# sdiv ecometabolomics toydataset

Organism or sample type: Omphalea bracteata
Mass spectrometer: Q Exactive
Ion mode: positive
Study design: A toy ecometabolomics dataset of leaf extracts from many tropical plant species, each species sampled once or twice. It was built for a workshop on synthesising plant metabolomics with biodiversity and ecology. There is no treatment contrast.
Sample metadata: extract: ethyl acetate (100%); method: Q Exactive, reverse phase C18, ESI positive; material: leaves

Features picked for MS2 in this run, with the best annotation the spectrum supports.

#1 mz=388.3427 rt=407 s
s (above 20% of base peak): 101.0603 [C5H9O2+] 111.0442 [C6H7O2+] 129.0550 [C6H9O3+] 147.0654 [C6H11O4+] 259.1906 [C14H27O4+ (*OC(=O)CCCCC(=O)OCC(CC)CCCC)]
m (5-20%): 57.0707 [C4H9+ (*CCCC)] 71.0864 [C5H11+] 184.8886 194.8813 241.1806 353.8065 371.3164 [C22H43O4+ loss of NH3]
w (below 5%): 73.0047 91.9544 97.8932 107.0443 116.8868
ID: [M+NH4]+ of C22H42O4: Di(2-ethylhexyl) adipate, CCCCC(CC)COC(=O)CCCCC(=O)OCC(CC)CCCC. Likely class: Fatty Acyls. (p = 0.90).
Chance of each structure for C22H42O4 [M+NH4]+: Di(2-ethylhexyl) adipate, CCCCC(CC)COC(=O)CCCCC(=O)OCC(CC)CCCC (0.90); not listed (0.10)

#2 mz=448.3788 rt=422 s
s (above 20% of base peak): 69.0708 [C5H9+] 170.0813 [C8H12NO3+] 448.3792 [precursor]
m (5-20%): 55.0552 [C4H7+] 57.0707 [C4H9+] 71.0863 [C5H11+] 83.0860 [C6H11+] 97.1017 [C7H13+] 110.0604 [C6H8NO+] 111.1172 [C8H15+] 124.0761 [C7H10NO+] 152.0706 [C8H10NO2+] 165.0913 [C10H13O2+] 182.0810 [C9H12NO3+] 382.0137 382.0591
w (below 5%): 161.1851 161.9606
ID: The ion is C28H50NO3+. (p = 0.95)

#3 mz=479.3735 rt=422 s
s (above 20% of base peak): 57.0709 [C4H9+] 69.0708 [C5H9+] 71.0864 [C5H11+] 81.0706 [C6H9+] 83.0863 [C6H11+] 85.1019 [C6H13+] 95.0863 [C7H11+] 101.0603 [C5H9O2+] 107.0860 [C8H11+] 121.1015 [C9H13+] 127.0756 [C7H11O2+] 129.0549 [C6H9O3+] 149.1329 [C11H17+] 479.3728 [precursor]
m (5-20%): 93.0706 [C7H9+] 97.1018 [C7H13+] 109.1020 [C8H13+] 135.1170 [C10H15+]
ID: Tentative composition C29H51O5+. This ion alone may not settle the call. (p = 0.67)

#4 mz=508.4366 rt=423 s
s (above 20% of base peak): 127.0757 [C7H11O2+] 139.0755 [C8H11O2+] 463.3785 [C29H51O4+ loss of C2H7N]
m (5-20%): 57.0709 [C4H9+] 69.0708 [C5H9+] 71.0864 [C5H11+] 81.0706 [C6H9+] 83.0864 [C6H11+] 85.1020 [C6H13+] 95.0862 [C7H11+] 97.1017 [C7H13+] 123.0808 [C8H11O+] 125.0600 [C7H9O2+] 177.0911 [C11H13O2+] 319.2992 [C22H39O+] 347.3308 [C24H43O+] 417.3728 [C28H49O2+ loss of C3H9NO2] 445.3683 [C29H49O3+ loss of C2H9NO]
ID: Tentative composition C31H58NO4+. (p = 0.83)

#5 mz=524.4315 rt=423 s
s (above 20% of base peak): 57.0709 [C4H9+] 71.0865 [C5H11+] 85.1020 [C6H13+] 127.0758 [C7H11O2+] 129.0549 [C6H9O3+] 479.3735 [C29H51O5+ loss of C2H7N]
m (5-20%): 69.0709 [C5H9+] 81.0706 [C6H9+] 83.0863 [C6H11+] 93.0708 [C7H9+] 95.0862 [C7H11+] 97.1016 [C7H13+] 101.0605 [C5H9O2+] 107.0860 [C8H11+] 121.1016 [C9H13+] 139.0755 [C8H11O2+] 149.1326 [C11H17+] 163.1478 [C12H19+]
ID: Level 4: C31H58NO5+.

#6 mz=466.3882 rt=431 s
s (above 20% of base peak): 99.0445 [C5H7O2+] 105.0704 [C8H9+] 133.1012 [C10H13+] 147.1168 [C11H15+] 157.1012 [C12H13+] 175.1116 [C12H15O+] 193.1223 [C12H17O2+]
m (5-20%): 55.0550 [C4H7+] 59.0499 [C3H7O+] 79.0547 [C6H7+] 83.0494 [C5H7O+] 91.0549 [C7H7+] 93.0703 [C7H9+] 101.0602 [C5H9O2+] 119.0857 [C9H11+]
w (below 5%): 71.0498 [C4H7O+] 237.7311 239.1478
ID: C28H52NO4+; most likely C28H48O4 as [M+NH4]+. No structure assigned. (p = 0.94)

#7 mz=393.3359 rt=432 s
s (above 20% of base peak): 57.0708 [C4H9+] 109.0288 [C6H5O2+] 127.0391 [C6H7O3+] 393.3377 [precursor]
m (5-20%): 71.0864 [C5H11+] 85.1019 [C6H13+] 183.1017 [C10H15O3+] 281.2112 [C17H29O3+] 382.0312
w (below 5%): 115.0391 [C5H7O3+] 141.0547 [C7H9O3+] 169.0860 [C9H13O3+] 197.1178 211.1331 253.1792 267.1957 [C16H27O3+] 381.9881 382.0748
ID: The ion is C25H45O3+. (p = 0.99)

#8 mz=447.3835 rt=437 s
s (above 20% of base peak): 83.0499 [C5H7O+] 139.0756 [C8H11O2+] 447.3846 [precursor]
m (5-20%): 57.0709 [C4H9+] 71.0864 [C5H11+] 121.0651 [C8H9O+] 127.0757 [C7H11O2+] 163.0757 [C10H11O2+] 181.0858 [C10H13O3+]
w (below 5%): 55.0551 [C4H7+] 69.0708 [C5H9+] 85.1019 [C6H13+] 93.0704 [C7H9+] 135.0808 [C9H11O+] 137.0963 [C9H13O+] 153.0912 [C9H13O2+] 165.0914 [C10H13O2+] 429.3742 [C29H49O2+ loss of H2O]
ID: The ion is C29H51O3+. (p = 0.97)

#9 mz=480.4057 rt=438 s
s (above 20% of base peak): 57.0710 [C4H9+] 69.0709 [C5H9+] 71.0501 [C4H7O+] 71.0865 [C5H11+] 81.0707 [C6H9+] 83.0862 [C6H11+] 85.1021 [C6H13+] 97.1020 [C7H13+] 111.1178 [C8H15+] 123.1174 [C9H15+] 125.0602 [C7H9O2+] 127.0392 [C6H7O3+] 137.0599 [C8H9O2+] 167.0706 [C9H11O3+] 337.3467 [C23H45O+] 403.3559 445.3683 [C29H49O3+ loss of H2O + NH3] 463.3792 [C29H51O4+ loss of NH3]
ID: C29H54NO4+; most likely C29H50O4 as [M+NH4]+. No structure assigned. (p = 0.92).
Chance of each structure for C29H50O4 [M+NH4]+: Alpha-Tocospiro A, CC(=O)C1(O)C(C)=C(C)C(=O)C12CCC(C)(CCCC(C)CCCC(C)CCCC(C)C)O2 (0.28); CC(=O)C12OC(C)(CCCC(C)CCCC(C)CCCC(C)C)CCC1(O)C(=O)C(C)=C2C (0.05); not listed (0.67)

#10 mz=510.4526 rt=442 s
s (above 20% of base peak): 109.1017 [C8H13+] 127.1121 [C8H15O+] 197.1175 [C11H17O3+] 215.1279 [C11H19O4+]
m (5-20%): 57.0708 [C4H9+] 69.0707 [C5H9+] 71.0864 [C5H11+] 83.0862 [C6H11+] 97.1016 [C7H13+] 155.1071 [C9H15O2+] 173.1179 [C9H17O3+] 179.1064 [C11H15O2+]
w (below 5%): 55.0552 85.1018 [C6H13+] 111.1178 137.0964 161.0961 [C11H13O+] 382.0316
ID: Precursor ion composition C31H60NO4+; no structure assigned.

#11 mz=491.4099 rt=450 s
s (above 20% of base peak): 55.0553 [C4H7+] 57.0708 [C4H9+] 69.0708 [C5H9+] 71.0863 [C5H11+] 83.0863 [C6H11+] 97.1018 [C7H13+] 111.0809 [C7H11O+] 111.1172 [C8H15+] 153.0909 [C9H13O2+] 155.0704 [C8H11O3+] 169.1221 [C10H17O2+] 195.1015 [C11H15O3+] 213.1120 [C11H17O4+]
m (5-20%): 85.1020 [C6H13+] 109.1019 [C8H13+] 127.1120 [C8H15O+] 171.1017 [C9H15O3+] 382.0508
ID: Tentative composition C31H55O4+. (p = 0.50)
